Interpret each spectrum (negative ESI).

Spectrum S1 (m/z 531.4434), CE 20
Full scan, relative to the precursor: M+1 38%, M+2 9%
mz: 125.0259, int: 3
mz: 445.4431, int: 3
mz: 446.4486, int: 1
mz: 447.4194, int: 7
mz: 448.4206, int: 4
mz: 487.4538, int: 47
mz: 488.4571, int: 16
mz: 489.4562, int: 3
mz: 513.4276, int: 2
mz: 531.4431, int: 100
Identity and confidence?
Likely formula C34H60O4 ([M-H]-, ion C34H59O4-). It comes off at 336 s.
Ranked candidates for C34H60O4 [M-H]-: CCCCCCCCCCCCCCCCCCCCCCCCCCCC(=O)c1c(O)cc(O)cc1O (in silico) 0.11; none of these 0.89
Annotated peaks: m/z 445.4431 C31H57O- (C3H2O3 lost); m/z 447.4194 C30H55O2- (C4H4O2 lost); m/z 487.4538 C33H59O2- (CO2 lost); m/z 531.4431 precursor

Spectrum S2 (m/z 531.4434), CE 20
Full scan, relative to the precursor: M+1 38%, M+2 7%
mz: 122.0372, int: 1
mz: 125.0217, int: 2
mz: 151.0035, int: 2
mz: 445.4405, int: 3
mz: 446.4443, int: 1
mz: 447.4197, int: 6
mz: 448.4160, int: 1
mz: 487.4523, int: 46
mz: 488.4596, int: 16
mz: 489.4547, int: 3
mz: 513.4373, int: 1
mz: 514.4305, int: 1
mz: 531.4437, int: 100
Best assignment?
Likely formula C34H60O4 ([M-H]-, ion C34H59O4-). It comes off at 338 s.
Ranked candidates for C34H60O4 [M-H]-: CCCCCCCCCCCCCCCCCCCCCCCCCCCC(=O)c1c(O)cc(O)cc1O (in silico) 0.11; none of these 0.89
Annotated peaks: m/z 445.4405 C31H57O- (C3H2O3 lost); m/z 447.4197 C30H55O2- (C4H4O2 lost); m/z 487.4523 C33H59O2- (CO2 lost); m/z 531.4437 precursor

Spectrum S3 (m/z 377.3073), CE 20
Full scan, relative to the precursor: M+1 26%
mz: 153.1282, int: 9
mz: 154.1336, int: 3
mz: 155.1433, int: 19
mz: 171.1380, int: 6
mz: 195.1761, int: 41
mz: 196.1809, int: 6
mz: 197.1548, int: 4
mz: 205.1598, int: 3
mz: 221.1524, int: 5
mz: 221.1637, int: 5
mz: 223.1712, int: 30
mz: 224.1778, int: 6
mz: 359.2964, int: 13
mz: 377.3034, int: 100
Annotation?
Tentative composition C24H41O3-. It comes off at 338 s.
Annotated peaks: m/z 153.1282 C10H17O-; m/z 155.1433 C10H19O-; m/z 171.1380 C10H19O2-; m/z 195.1761 C13H23O-; m/z 197.1548 C12H21O2-; m/z 205.1598 C14H21O-; m/z 223.1712 C14H23O2-; m/z 359.2964 C24H39O2- (H2O lost); m/z 377.3034 precursor

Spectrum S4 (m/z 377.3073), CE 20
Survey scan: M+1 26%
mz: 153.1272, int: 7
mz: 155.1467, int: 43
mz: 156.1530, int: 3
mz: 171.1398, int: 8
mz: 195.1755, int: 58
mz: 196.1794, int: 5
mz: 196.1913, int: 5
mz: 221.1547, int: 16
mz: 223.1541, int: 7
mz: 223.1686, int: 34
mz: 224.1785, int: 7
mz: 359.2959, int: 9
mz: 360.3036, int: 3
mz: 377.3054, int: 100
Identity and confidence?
Composition C24H41O3-; not identified further. It comes off at 339 s.
Annotated peaks: m/z 153.1272 C10H17O-; m/z 171.1398 C10H19O2-; m/z 195.1755 C13H23O-; m/z 221.1547 C14H21O2-; m/z 223.1686 C14H23O2-; m/z 359.2959 C24H39O2- (H2O lost); m/z 377.3054 precursor

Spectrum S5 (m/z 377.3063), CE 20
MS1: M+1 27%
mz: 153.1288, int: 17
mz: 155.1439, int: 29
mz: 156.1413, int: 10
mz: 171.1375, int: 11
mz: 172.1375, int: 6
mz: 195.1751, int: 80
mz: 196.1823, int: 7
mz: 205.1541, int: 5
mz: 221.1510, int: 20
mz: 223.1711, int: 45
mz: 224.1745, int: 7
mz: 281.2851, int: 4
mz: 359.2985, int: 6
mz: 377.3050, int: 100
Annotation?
Composition C24H41O3-; not identified further. It comes off at 341 s.
Annotated peaks: m/z 153.1288 C10H17O-; m/z 155.1439 C10H19O-; m/z 195.1751 C13H23O-; m/z 223.1711 C14H23O2-; m/z 281.2851 C19H37O- (C5H4O2 lost); m/z 377.3050 precursor

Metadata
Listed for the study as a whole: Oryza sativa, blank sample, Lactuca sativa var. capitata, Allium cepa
Mass spectrometer: Waters Xevo G2 Q-Tof
Sample metadata: organism: Houttuynia cordata; tissue: shoot system
Dataset: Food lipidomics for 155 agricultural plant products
